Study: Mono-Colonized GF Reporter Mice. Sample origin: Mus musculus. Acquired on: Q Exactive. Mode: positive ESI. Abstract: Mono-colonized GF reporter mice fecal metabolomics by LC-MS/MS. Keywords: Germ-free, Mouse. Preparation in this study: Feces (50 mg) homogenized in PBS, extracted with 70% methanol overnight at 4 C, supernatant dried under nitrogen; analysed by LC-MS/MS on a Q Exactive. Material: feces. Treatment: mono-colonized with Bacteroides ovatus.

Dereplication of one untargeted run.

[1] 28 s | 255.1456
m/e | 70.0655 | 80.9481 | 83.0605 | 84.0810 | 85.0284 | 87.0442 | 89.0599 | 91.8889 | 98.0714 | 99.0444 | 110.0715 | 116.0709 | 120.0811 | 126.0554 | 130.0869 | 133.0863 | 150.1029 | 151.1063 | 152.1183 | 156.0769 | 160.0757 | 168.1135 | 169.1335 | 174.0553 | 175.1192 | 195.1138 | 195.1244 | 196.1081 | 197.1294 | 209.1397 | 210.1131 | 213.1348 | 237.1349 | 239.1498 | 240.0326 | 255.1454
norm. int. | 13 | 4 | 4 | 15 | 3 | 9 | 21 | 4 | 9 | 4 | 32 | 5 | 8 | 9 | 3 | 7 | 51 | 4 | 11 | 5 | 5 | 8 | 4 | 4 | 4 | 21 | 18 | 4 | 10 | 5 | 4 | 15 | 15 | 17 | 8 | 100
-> Likely formula C11H18N4O3 ([M+H]+, ion C11H19N4O3+). Likely class: Carboxylic acids and derivatives.
Assigned peaks: 70.0655 = C4H8N+; 83.0605 = C4H7N2+; 84.0810 = C5H10N+; 85.0284 = C4H5O2+; 87.0442 = C4H7O2+; 98.0714 = C4H8N3+; 99.0444 = C5H7O2+; 110.0715 = C5H8N3+; 116.0709 = C5H10NO2+; 120.0811 = C8H10N+; 126.0554 = C6H8NO2+; 130.0869 = C6H12NO2+; 150.1029 = C8H12N3+; 152.1183 = C8H14N3+; 156.0769 = C6H10N3O2+ loss of C5H9NO; 160.0757 = C10H10NO+ loss of CH9N3O2; 168.1135 = C8H14N3O+ loss of C3H5NO2; 169.1335 = C9H17N2O+ loss of C2H2N2O2; 175.1192 = C6H15N4O2+ loss of C5H4O; 195.1138 = C10H15N2O2+ loss of CH4N2O; 195.1244 = C9H15N4O+ loss of C2H4O2; 196.1081 = C9H14N3O2+ loss of C2H5NO; 197.1294 = C10H17N2O2+ loss of CH2N2O; 209.1397 = C10H17N4O+ loss of CH2O2; 213.1348 = C9H17N4O2+ loss of C2H2O; 237.1349 = C11H17N4O2+ loss of H2O; 255.1454 = C11H19N4O3+ (precursor)

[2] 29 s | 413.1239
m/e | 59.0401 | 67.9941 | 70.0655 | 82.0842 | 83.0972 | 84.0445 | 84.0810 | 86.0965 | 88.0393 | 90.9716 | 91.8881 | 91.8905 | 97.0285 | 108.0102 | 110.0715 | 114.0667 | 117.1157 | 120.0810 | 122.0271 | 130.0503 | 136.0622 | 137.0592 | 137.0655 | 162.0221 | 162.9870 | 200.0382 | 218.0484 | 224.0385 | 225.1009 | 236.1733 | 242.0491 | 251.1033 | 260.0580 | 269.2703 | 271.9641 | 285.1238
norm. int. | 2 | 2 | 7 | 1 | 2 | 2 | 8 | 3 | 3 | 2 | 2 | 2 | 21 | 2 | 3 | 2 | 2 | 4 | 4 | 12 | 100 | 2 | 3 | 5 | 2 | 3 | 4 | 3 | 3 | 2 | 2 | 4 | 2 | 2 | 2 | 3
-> Likely formula C15H20N6O6S ([M+H]+, ion C15H21N6O6S+).
Assigned peaks: 70.0655 = C4H8N+; 84.0810 = C5H10N+; 97.0285 = C5H5O2+; 120.0810 = C8H10N+; 130.0503 = C5H8NO3+; 136.0622 = C5H6N5+; 162.0221 = C5H8NO3S+; 251.1033 = C12H15N2O4+
Chance of each structure for C15H20N6O6S [M+H]+: CC(=O)NC(CSCC1OC(n2cnc3c(N)ncnc32)C(O)C1O)C(=O)O (in silico) (22%); other (78%)

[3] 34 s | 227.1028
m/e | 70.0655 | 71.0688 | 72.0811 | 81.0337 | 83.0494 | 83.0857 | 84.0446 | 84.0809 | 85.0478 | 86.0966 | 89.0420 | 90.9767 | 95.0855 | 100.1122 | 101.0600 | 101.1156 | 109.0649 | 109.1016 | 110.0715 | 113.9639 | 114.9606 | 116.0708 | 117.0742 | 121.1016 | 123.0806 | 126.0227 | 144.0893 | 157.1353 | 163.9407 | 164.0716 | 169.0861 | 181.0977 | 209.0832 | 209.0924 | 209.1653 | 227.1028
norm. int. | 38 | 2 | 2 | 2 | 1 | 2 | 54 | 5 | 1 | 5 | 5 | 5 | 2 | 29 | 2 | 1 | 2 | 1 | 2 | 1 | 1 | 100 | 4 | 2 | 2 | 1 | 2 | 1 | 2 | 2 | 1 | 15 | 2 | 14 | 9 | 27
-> Likely formula C10H14N2O4 ([M+H]+, ion C10H15N2O4+).
Assigned peaks: 70.0655 = C4H8N+; 84.0446 = C4H6NO+; 84.0809 = C5H10N+; 86.0966 = C5H12N+; 116.0708 = C5H10NO2+; 181.0977 = C9H13N2O2+ loss of CH2O2; 209.0924 = C10H13N2O3+ loss of H2O; 227.1028 = C10H15N2O4+ (precursor)

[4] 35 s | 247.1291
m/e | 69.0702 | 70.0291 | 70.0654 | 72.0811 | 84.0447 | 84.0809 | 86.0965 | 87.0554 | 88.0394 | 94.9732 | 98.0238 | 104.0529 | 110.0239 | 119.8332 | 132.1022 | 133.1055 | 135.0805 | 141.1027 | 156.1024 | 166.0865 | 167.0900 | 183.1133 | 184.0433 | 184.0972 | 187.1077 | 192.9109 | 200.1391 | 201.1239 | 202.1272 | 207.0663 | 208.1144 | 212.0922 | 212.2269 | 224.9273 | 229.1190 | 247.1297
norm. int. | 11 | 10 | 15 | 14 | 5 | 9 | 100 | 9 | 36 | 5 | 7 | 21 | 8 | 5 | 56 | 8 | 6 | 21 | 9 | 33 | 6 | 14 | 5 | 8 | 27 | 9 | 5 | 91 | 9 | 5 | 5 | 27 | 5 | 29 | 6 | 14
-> C10H18N2O5, [M+H]+: aspartylleucine or an isomer (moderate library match). CC(C)CC(NC(=O)C(N)CC(=O)O)C(=O)O.
Assigned peaks: 69.0702 = C5H9+; 70.0291 = C3H4NO+; 70.0654 = C4H8N+; 72.0811 = C4H10N+; 84.0447 = C4H6NO+; 84.0809 = C5H10N+; 86.0965 = C5H12N+; 87.0554 = C3H7N2O+; 88.0394 = C3H6NO2+; 98.0238 = C4H4NO2+; 110.0239 = C5H4NO2+; 132.1022 = C6H14NO2+; 141.1027 = C7H13N2O+; 156.1024 = C8H14NO2+ loss of C2H5NO3; 166.0865 = C9H12NO2+ loss of CH7NO3; 183.1133 = C9H15N2O2+ loss of CH2O2 + H2O; 184.0972 = C9H14NO3+ loss of CH5NO2; 187.1077 = C8H15N2O3+ loss of C2H4O2; 201.1239 = C9H17N2O3+ loss of CH2O2; 212.0922 = C10H14NO4+ loss of H2O + NH3; 229.1190 = C10H17N2O4+ loss of H2O; 247.1297 = C10H19N2O5+ (precursor)

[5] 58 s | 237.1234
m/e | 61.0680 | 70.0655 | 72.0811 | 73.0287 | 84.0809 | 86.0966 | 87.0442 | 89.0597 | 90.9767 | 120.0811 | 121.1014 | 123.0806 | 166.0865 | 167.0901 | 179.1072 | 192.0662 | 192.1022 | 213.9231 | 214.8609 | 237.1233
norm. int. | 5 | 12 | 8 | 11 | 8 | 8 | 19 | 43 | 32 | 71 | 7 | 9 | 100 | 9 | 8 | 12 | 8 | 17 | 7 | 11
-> Composition C12H17N2O3+; not identified further.
Assigned peaks: 70.0655 = C4H8N+; 72.0811 = C4H10N+; 73.0287 = C3H5O2+; 84.0809 = C5H10N+; 86.0966 = C5H12N+; 87.0442 = C4H7O2+; 120.0811 = C8H10N+; 121.1014 = C9H13+; 123.0806 = C8H11O+; 166.0865 = C9H12NO2+ loss of C3H5NO; 179.1072 = C11H15O2+ loss of CH2N2O; 192.0662 = C10H10NO3+ loss of C2H7N; 192.1022 = C11H14NO2+ loss of CH3NO; 237.1233 = C12H17N2O3+ (precursor)
Chance of each structure for C12H16N2O3 [M+H]+: Ala-phe, CC(N)C(=O)NC(Cc1ccccc1)C(=O)O (29%); 2-(ethylcarbamoylamino)-3-phenylpropanoic acid, CCNC(=O)NC(Cc1ccccc1)C(=O)O (8%); beta-Ala-Phe, NCCC(=O)NC(Cc1ccccc1)C(=O)O (3%); other (60%)

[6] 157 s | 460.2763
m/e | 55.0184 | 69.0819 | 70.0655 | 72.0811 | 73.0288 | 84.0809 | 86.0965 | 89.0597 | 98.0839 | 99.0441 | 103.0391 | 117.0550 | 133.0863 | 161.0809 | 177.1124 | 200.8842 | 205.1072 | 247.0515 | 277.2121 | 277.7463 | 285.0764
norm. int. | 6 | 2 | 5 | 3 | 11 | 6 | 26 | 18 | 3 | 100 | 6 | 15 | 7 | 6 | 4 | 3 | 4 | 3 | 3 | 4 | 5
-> Composition C19H42NO11+; not identified further.
Assigned peaks: 55.0184 = C3H3O+; 73.0288 = C3H5O2+; 89.0597 = C4H9O2+; 99.0441 = C5H7O2+; 103.0391 = C4H7O3+; 117.0550 = C5H9O3+; 133.0863 = C6H13O3+; 161.0809 = C7H13O4+; 205.1072 = C9H17O5+

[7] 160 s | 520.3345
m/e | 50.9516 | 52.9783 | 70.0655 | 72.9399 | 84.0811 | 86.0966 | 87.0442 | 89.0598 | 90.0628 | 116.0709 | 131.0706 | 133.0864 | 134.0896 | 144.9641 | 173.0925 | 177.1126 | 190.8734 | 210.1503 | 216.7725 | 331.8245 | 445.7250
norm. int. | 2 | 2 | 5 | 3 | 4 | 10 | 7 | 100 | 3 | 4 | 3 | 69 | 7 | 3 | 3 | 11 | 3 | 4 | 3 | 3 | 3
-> Composition C22H50NO12+; not identified further. Likely class: Organooxygen compounds.
Assigned peaks: 87.0442 = C4H7O2+; 89.0598 = C4H9O2+; 133.0864 = C6H13O3+; 177.1126 = C8H17O4+

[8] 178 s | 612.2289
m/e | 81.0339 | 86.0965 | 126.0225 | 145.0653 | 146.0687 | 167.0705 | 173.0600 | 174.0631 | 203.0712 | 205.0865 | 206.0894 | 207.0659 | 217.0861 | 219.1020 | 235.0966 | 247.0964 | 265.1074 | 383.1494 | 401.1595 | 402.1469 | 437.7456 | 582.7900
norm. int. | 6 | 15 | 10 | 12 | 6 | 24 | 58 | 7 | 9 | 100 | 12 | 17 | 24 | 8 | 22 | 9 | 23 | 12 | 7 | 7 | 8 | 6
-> Likely formula C28H34O14 ([M+NH4]+, ion C28H38NO14+).
Assigned peaks: 81.0339 = C5H5O+; 145.0653 = C10H9O+; 167.0705 = C9H11O3+; 173.0600 = C11H9O2+; 203.0712 = C12H11O3+; 205.0865 = C12H13O3+; 207.0659 = C11H11O4+; 217.0861 = C13H13O3+; 219.1020 = C13H15O3+; 235.0966 = C13H15O4+; 247.0964 = C14H15O4+; 265.1074 = C14H17O5+; 383.1494 = C22H23O6+; 401.1595 = C22H25O7+
Chance of each structure for C28H34O14 [M+NH4]+: COc1cc(C2OCC3C(c4cc(OC)c(OC5OC(C(=O)O)C(O)C(O)C5O)c(OC)c4)OCC23)cc(OC)c1O (in silico) (10%); other (90%)

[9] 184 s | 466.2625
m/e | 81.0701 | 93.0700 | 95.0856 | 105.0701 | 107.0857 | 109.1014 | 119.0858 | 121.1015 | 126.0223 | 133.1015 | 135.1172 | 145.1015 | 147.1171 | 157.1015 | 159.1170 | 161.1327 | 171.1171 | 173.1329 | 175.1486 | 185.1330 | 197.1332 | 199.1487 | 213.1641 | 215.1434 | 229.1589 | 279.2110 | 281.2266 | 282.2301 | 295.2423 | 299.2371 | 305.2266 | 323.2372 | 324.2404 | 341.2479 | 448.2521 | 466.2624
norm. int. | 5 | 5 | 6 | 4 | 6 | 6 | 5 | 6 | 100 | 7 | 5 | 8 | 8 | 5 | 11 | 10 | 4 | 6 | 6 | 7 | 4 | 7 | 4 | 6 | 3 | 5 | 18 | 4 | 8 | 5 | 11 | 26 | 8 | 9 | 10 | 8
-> Composition C25H40NO5S+; not identified further.
Assigned peaks: 81.0701 = C6H9+; 93.0700 = C7H9+; 95.0856 = C7H11+; 105.0701 = C8H9+; 107.0857 = C8H11+; 109.1014 = C8H13+; 119.0858 = C9H11+; 121.1015 = C9H13+; 126.0223 = C2H8NO3S+; 133.1015 = C10H13+; 135.1172 = C10H15+; 145.1015 = C11H13+; 147.1171 = C11H15+; 157.1015 = C12H13+; 159.1170 = C12H15+; 161.1327 = C12H17+; 173.1329 = C13H17+; 175.1486 = C13H19+; 185.1330 = C14H17+; 199.1487 = C15H19+; 213.1641 = C16H21+; 215.1434 = C15H19O+; 279.2110 = C21H27+; 281.2266 = C21H29+; 295.2423 = C22H31+; 299.2371 = C21H31O+; 305.2266 = C23H29+; 323.2372 = C23H31O+; 341.2479 = C23H33O2+; 448.2521 = C25H38NO4S+ loss of H2O; 466.2624 = C25H40NO5S+ (precursor)

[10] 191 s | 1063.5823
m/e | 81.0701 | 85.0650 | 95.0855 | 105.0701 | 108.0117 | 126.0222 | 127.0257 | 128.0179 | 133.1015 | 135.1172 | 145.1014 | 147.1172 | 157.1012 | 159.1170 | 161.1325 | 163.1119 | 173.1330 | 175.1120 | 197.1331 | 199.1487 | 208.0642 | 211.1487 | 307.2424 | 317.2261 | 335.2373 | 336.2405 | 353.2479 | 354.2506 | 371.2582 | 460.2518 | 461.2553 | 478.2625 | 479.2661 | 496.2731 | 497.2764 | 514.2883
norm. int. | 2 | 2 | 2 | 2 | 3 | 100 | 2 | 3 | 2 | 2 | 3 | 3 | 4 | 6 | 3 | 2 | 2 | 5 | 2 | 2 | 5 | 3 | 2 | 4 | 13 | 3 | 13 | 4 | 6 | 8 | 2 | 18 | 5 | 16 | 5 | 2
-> Composition C52H91N2O16S2+; not identified further.
Assigned peaks: 126.0222 = C2H8NO3S+; 159.1170 = C12H15+; 175.1120 = C12H15O+; 208.0642 = C7H14NO4S+; 371.2582 = C24H35O3+; 460.2518 = C26H38NO4S+

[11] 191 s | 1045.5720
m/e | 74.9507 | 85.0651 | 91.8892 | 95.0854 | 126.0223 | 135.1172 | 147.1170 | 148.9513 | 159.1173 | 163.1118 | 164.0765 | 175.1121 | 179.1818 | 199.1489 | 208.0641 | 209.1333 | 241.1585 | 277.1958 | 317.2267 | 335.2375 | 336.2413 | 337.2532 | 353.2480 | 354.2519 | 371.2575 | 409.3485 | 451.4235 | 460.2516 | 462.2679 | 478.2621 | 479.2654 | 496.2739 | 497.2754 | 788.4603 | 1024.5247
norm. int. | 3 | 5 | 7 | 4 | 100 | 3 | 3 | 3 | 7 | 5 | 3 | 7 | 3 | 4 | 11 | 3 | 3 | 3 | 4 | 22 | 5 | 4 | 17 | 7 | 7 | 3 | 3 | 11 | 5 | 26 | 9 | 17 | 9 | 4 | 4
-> Composition C52H89N2O15S2+; not identified further. This ion alone may not settle the call.
Assigned peaks: 85.0651 = C5H9O+; 126.0223 = C2H8NO3S+; 159.1173 = C12H15+; 163.1118 = C11H15O+; 175.1121 = C12H15O+; 208.0641 = C7H14NO4S+; 371.2575 = C24H35O3+; 460.2516 = C26H38NO4S+; 462.2679 = C26H40NO4S+; 496.2739 = C26H42NO6S+

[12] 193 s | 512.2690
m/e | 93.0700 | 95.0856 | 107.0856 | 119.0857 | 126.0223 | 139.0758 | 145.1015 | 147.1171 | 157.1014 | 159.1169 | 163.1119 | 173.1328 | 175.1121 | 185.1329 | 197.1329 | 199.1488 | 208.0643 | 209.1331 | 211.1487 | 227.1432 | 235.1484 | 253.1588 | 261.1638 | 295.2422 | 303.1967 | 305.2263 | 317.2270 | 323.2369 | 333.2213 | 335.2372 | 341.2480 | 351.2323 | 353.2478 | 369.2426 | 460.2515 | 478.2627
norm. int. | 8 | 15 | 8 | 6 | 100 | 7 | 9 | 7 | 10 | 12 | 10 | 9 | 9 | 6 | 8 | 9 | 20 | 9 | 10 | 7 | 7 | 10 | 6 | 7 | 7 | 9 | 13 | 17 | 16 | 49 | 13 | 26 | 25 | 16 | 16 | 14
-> C26H42NO7S+ fits the precursor and fragments; [M+H]+ of C26H41NO7S. Structure not assigned.
Assigned peaks: 93.0700 = C7H9+; 95.0856 = C7H11+; 107.0856 = C8H11+; 119.0857 = C9H11+; 126.0223 = C2H8NO3S+; 139.0758 = C8H11O2+; 145.1015 = C11H13+; 147.1171 = C11H15+; 157.1014 = C12H13+; 159.1169 = C12H15+; 163.1119 = C11H15O+; 173.1328 = C13H17+; 175.1121 = C12H15O+; 185.1329 = C14H17+; 197.1329 = C15H17+; 199.1488 = C15H19+; 208.0643 = C7H14NO4S+; 209.1331 = C16H17+; 211.1487 = C16H19+; 227.1432 = C16H19O+; 235.1484 = C18H19+; 253.1588 = C18H21O+; 261.1638 = C20H21+; 295.2422 = C22H31+; 303.1967 = C19H27O3+; 305.2263 = C23H29+; 317.2270 = C24H29+; 323.2369 = C23H31O+; 333.2213 = C24H29O+; 335.2372 = C24H31O+; 341.2480 = C23H33O2+; 351.2323 = C24H31O2+; 353.2478 = C24H33O2+; 369.2426 = C24H33O3+

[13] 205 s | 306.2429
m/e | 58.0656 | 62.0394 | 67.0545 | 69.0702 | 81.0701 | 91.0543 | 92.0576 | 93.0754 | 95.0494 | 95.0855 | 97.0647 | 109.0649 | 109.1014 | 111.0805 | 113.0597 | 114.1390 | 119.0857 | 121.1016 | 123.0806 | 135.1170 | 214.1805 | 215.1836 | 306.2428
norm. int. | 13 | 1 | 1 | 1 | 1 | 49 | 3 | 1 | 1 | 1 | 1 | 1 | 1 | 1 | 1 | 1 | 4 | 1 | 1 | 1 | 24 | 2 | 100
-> Likely formula C19H32NO2 ([M]+, ion C19H32NO2+).
Assigned peaks: 58.0656 = C3H8N+; 91.0543 = C7H7+; 119.0857 = C9H11+; 214.1805 = C12H24NO2+ loss of C7H8; 306.2428 = C19H32NO2+ (precursor)
Chance of each structure for C19H32NO2 [M]+: C[N+](C)(CCCCCCCCCC(=O)O)Cc1ccccc1 (in silico) (21%); other (79%)

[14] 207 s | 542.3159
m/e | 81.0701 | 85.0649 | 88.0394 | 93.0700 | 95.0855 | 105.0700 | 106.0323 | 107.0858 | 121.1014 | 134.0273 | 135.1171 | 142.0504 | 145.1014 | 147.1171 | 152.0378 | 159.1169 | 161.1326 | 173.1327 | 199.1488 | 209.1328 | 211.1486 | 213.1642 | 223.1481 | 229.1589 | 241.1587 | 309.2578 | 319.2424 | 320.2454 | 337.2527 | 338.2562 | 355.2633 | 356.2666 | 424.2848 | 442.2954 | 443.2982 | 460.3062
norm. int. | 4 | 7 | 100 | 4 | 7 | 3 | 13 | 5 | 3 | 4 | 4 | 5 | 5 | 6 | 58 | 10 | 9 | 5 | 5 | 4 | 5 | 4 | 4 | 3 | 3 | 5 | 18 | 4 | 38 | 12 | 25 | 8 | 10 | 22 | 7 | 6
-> Likely formula C28H47NO7S ([M+H]+, ion C28H48NO7S+).
Assigned peaks: 81.0701 = C6H9+; 85.0649 = C5H9O+; 88.0394 = C3H6NO2+; 95.0855 = C7H11+; 106.0323 = C3H8NOS+; 107.0858 = C8H11+; 135.1171 = C10H15+; 142.0504 = C6H8NO3+; 145.1014 = C11H13+; 147.1171 = C11H15+; 152.0378 = C4H10NO3S+; 159.1169 = C12H15+; 161.1326 = C12H17+; 173.1327 = C13H17+; 199.1488 = C15H19+; 209.1328 = C16H17+; 211.1486 = C16H19+; 223.1481 = C17H19+; 309.2578 = C23H33+; 355.2633 = C24H35O2+; 424.2848 = C27H38NO3+; 442.2954 = C27H40NO4+; 460.3062 = C27H42NO5+ loss of CH6O2S

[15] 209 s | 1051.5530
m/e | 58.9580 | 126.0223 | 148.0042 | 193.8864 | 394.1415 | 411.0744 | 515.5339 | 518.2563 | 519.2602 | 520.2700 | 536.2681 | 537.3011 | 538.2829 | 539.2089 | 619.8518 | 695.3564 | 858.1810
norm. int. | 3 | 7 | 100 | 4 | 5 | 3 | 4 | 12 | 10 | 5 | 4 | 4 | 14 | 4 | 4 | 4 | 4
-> Unassigned.

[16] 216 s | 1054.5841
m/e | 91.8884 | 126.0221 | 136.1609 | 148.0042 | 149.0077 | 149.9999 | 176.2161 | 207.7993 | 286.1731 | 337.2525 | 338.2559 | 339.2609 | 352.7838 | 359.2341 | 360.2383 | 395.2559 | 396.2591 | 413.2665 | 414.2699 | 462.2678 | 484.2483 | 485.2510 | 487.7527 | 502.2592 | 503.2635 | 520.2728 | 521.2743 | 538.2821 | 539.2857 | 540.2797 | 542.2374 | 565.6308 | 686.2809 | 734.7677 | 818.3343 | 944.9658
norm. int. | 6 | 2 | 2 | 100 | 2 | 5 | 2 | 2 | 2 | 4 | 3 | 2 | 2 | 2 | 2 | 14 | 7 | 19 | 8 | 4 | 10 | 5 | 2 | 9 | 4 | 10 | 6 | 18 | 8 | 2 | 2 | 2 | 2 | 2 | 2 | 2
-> Unassigned.

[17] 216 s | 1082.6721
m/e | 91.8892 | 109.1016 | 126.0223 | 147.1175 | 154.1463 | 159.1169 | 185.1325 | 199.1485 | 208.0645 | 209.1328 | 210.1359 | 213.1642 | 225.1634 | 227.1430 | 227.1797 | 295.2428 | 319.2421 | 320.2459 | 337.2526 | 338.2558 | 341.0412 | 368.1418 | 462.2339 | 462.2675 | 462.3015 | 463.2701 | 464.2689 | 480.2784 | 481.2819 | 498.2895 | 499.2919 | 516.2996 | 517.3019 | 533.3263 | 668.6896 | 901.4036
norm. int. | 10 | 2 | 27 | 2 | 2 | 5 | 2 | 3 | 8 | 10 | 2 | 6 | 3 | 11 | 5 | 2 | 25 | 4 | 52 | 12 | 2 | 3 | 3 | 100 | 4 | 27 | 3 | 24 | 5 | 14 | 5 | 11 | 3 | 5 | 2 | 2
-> Unknown.

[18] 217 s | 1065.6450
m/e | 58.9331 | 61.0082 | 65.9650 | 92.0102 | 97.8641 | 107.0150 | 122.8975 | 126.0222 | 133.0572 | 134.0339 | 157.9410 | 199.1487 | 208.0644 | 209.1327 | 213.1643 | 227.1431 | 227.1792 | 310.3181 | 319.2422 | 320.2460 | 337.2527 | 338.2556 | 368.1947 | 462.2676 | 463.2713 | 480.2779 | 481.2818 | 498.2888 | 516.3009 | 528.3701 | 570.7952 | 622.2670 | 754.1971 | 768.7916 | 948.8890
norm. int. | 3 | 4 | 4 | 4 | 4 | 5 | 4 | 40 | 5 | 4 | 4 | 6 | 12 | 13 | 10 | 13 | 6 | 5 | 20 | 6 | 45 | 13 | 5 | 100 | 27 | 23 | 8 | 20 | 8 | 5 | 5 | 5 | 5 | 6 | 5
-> Unassigned.
